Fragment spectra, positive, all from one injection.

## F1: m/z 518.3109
80.0488 4
82.0646 7 C5H8N+
97.0642 8 C6H9O+
133.0849 3
140.0698 24 C7H10NO2+
154.0856 5 C8H12NO2+
167.1055 3
194.1160 3
209.1158 3
236.1274 2
254.1381 16 C13H20NO4+
309.1824 2
327.1948 7 C21H27O3+
329.2083 2
347.2197 6 C21H31O4+
388.2450 4
414.2674 5
422.2675 9 C27H36NO3+
438.2933 3
440.2779 32 C27H38NO4+
456.3124 7
458.2847 3
482.2885 10 C29H40NO5+
500.2980 100 C29H42NO6+
518.3091 80 C29H44NO7+ precursor
The ion is C29H44NO7+. Estimated probability 0.98. RT = 8.0 min

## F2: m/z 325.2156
109.1003 3 C8H13+
121.1005 3 C9H13+
131.0848 3 C10H11+
133.1006 3 C10H13+
145.1005 3 C11H13+
159.1160 3 C12H15+
169.0998 3 C13H13+
171.1155 3 C13H15+
183.1165 3 C14H15+
195.1161 4 C15H15+
197.1316 3 C15H17+
209.1315 4 C16H17+
211.1464 6 C16H19+
213.1260 3 C15H17O+
229.1215 3 C15H17O2+
237.1268 3 C17H17O+
251.1422 4 C18H19O+
255.1371 7 C17H19O2+
265.1573 3 C19H21O+
265.1968 4
279.1736 4 C20H23O+
289.1401 3
289.1929 4 C22H25+
297.1837 4 C20H25O2+
307.1307 4
307.1682 7
307.2036 11 C22H27O+
325.2164 100 C22H29O2+ precursor
The ion is C22H29O2+. Estimated probability 1.00. RT = 7.4 min

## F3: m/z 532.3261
66.9784 2
67.0723 2
68.0620 2
79.0070 3
97.0642 8 C6H9O+
102.0909 3
124.8524 3
125.8789 4
131.9307 2
154.0857 25 C8H12NO2+
168.1010 6 C9H14NO2+
191.8718 3
194.0541 2
262.8414 3
268.1528 13 C14H22NO4+
327.1939 8 C21H27O3+
388.2467 6 C23H34NO4+
407.2566 3
416.8181 3
474.8673 3
494.3255 15
496.3047 11 C30H42NO5+
514.3145 100 C30H44NO6+
532.3271 86 C30H46NO7+ precursor
Tentative composition C30H46NO7+. Estimated probability 0.76. RT = 8.1 min

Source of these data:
Source given for the study: environmental samples
Instrument: LTQ Orbitrap Elite
Study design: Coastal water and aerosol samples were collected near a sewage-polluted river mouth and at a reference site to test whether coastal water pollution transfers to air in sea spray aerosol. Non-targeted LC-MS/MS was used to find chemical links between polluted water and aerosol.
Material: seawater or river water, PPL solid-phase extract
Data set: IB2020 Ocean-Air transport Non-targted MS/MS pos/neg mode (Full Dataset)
